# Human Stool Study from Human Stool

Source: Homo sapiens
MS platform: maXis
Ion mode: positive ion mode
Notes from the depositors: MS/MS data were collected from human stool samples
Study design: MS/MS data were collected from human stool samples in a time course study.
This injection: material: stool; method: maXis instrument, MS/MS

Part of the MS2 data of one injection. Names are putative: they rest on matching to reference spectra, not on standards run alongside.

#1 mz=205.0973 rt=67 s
> 30 %: 118.0654 [C8H8N+ (loss of C3H5NO2)], 142.0642 [C10H8N+ (loss of CH5NO2)], 143.0735, 144.0826, 146.0596 [C9H8NO+ (loss of C2H5NO)], 170.0598 [C11H8NO+ (loss of H2O + NH3)], 188.0678 | 5–30 %: 91.0566, 115.0551 [C9H7+ (loss of C2H6N2O2)], 117.0661 [C4H9N2O2+ (loss of C7H4)], 118.9423, 119.0684, 128.0496, 130.0657 [C9H8N+ (loss of C2H5NO2)], 132.0814 [C9H10N+ (loss of C2H3NO2)], 133.0871, 147.0662, 159.0914 [C10H11N2+ (loss of CH2O2)]
Result: C11H12N2O2, [M+H]+: Tryptophan or an isomer (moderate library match). NC(Cc1c[nH]c2ccccc12)C(=O)O

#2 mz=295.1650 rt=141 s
> 30 %: 136.0765 [C8H10NO+] | 5–30 %: 91.0546 [C7H7+], 119.0499 [C8H7O+], 120.0805 [C8H10N+], 137.0793 | ≤ 5 %: 109.0681, 115.9635, 116.0704, 118.0659 [C8H8N+], 120.0510, 129.1133, 130.1021, 170.0644, 179.0754, 195.1128, 204.8837, 236.1297, 251.0869
Result: H-Tyr-Leu-OH, CC(C)CC(NC(=O)C(N)Cc1ccc(O)cc1)C(=O)O or a close isomer (C15H22N2O4, [M+H]+). (p = 0.90).
Ranked candidates for C15H22N2O4 [M+H]+: H-Tyr-Leu-OH, CC(C)CC(NC(=O)C(N)Cc1ccc(O)cc1)C(=O)O, p=38%; H-Tyr-Ile-OH, CCC(C)C(NC(=O)C(N)Cc1ccc(O)cc1)C(=O)O, p=9%; something else, p=53%

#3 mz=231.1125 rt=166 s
> 30 %: 143.0723, 158.0962 [C11H12N+ (loss of C2H3NO2)], 168.0806 [C12H10N+ (loss of CH5NO2)] | 5–30 %: 115.0564, 118.0665 [C8H8N+], 130.0650 [C9H8N+], 142.0659 [C10H8N+ (loss of C3H7NO2)], 144.0793, 146.0588, 154.0650 [C11H8N+ (loss of C2H7NO2)], 156.0809 [C11H10N+ (loss of C2H5NO2)], 157.0883, 159.0988, 167.0719, 169.0862, 170.0915, 172.0725, 188.0716
Result: C13H14N2O2, [M+H]+: Tetrahydroharman-3-carboxylic acid or an isomer (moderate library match). CC1NC(C(=O)O)Cc2c1[nH]c1ccccc21

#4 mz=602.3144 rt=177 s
> 30 %: 196.1409 [C5H18N5O3+], 197.1278 [C10H17N2O2+], 214.1555 [C10H20N3O2+], 224.1365 [C6H18N5O4+], 225.1250 [C11H17N2O3+], 351.1655, 397.1715, 584.3098, 602.3125 [precursor] | 5–30 %: 118.0867 [C5H12NO2+], 173.0539, 189.1227 [C8H17N2O3+], 242.1517, 297.1507, 396.1913, 414.2062, 467.2212, 485.2305
Result: Ion C25H44N7O10+, likely [M+H]+ of C25H43N7O10; structure open. (p = 0.93)

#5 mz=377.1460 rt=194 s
> 30 %: 243.0883 | 5–30 %: 172.0860 [C10H10N3+], 198.0653 [C11H8N3O+], 200.0813 [C11H10N3O+], 216.0769 [C11H10N3O2+], 244.0907, 359.1377 [C17H19N4O5+ (loss of H2O)], 377.1449 [precursor] | ≤ 5 %: 120.0821, 190.0955, 199.0958, 217.0784
Result: [M+H]+ of C17H20N4O6: Riboflavin, Cc1cc2nc3c(=O)[nH]c(=O)nc-3n(CC(O)C(O)C(O)CO)c2cc1C. (p = 0.93).
Ranked candidates for C17H20N4O6 [M+H]+: Riboflavin, Cc1cc2nc3c(=O)[nH]c(=O)nc-3n(CC(O)C(O)C(O)CO)c2cc1C, p=93%; something else, p=7%

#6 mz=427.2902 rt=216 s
> 30 %: 215.1386 [C10H19N2O3+] | 5–30 %: 120.0802 [C8H10N+], 169.1326 [C9H17N2O+], 183.1473, 185.1636 [C10H21N2O+], 216.1423 | ≤ 5 %: 129.1005, 132.0990, 136.0779, 154.0963, 176.0736, 186.1670, 187.1121, 213.1592, 217.1403, 219.1475, 229.1531, 235.1085
Result: Ion C21H39N4O5+, likely [M+H]+ of C21H38N4O5; structure open. (p = 0.92).
Ranked candidates for C21H38N4O5 [M+H]+: CC(C)CC(NC(=O)C(N)C(C)C)C(=O)N1CCCC1C(=O)NC(C(=O)O)C(C)C, p=20%; CCC(C)C(NC(=O)C(N)C(C)C)C(=O)N1CCCC1C(=O)NC(C(=O)O)C(C)C (in silico), p=8%; something else, p=72%

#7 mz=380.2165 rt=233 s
> 30 %: 120.0808 [C8H10N+], 221.1288 [C12H17N2O2+] | 5–30 %: 101.0712 [C4H9N2O+], 103.0575, 121.0852, 136.0758 [C8H10NO+], 142.1232 [C8H16NO+], 158.0954 [C11H12N+], 160.1142, 173.1334 [C13H17+], 176.1054, 177.1019 [C10H13N2O+], 187.1427, 203.1179 [C12H15N2O+], 219.1119 [C12H15N2O2+], 222.1279 [C16H16N+], 233.1603, 279.1722 [C15H23N2O3+]
Result: Ion C19H30N3O5+, likely [M+H]+ of C19H29N3O5; structure open. (p = 0.92).
Ranked candidates for C19H29N3O5 [M+H]+: Thr-Phe-Leu, CC(C)CC(NC(=O)C(Cc1ccccc1)NC(=O)C(N)C(C)O)C(=O)O, p=21%; Thr-Phe-Ile, CCC(C)C(NC(=O)C(Cc1ccccc1)NC(=O)C(N)C(C)O)C(=O)O, p=9%; something else, p=70%

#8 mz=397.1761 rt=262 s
> 30 %: 190.0861 [C11H12NO2+], 351.1696 [C21H23N2O3+ (loss of CH2O2)] | 5–30 %: 117.0702 [C9H9+], 118.0656 [C8H8N+], 130.0657 [C9H8N+], 131.0733, 144.0800 [C10H10N+], 146.0967 [C10H12N+], 164.0705 [C9H10NO2+], 191.0895, 352.1730, 353.1762, 397.1748 [precursor] | ≤ 5 %: 119.0686, 132.0810, 162.0916 [C10H12NO+], 235.1069 [C12H15N2O3+]
Result: Formula C22H24N2O5, ion [M+H]+. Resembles Benazeprilat (c12ccccc1N(CC(=O)O)C(=O)C(NC(CCc1ccccc1)C(=O)O)CC2) but not peak for peak; possibly an isomer.
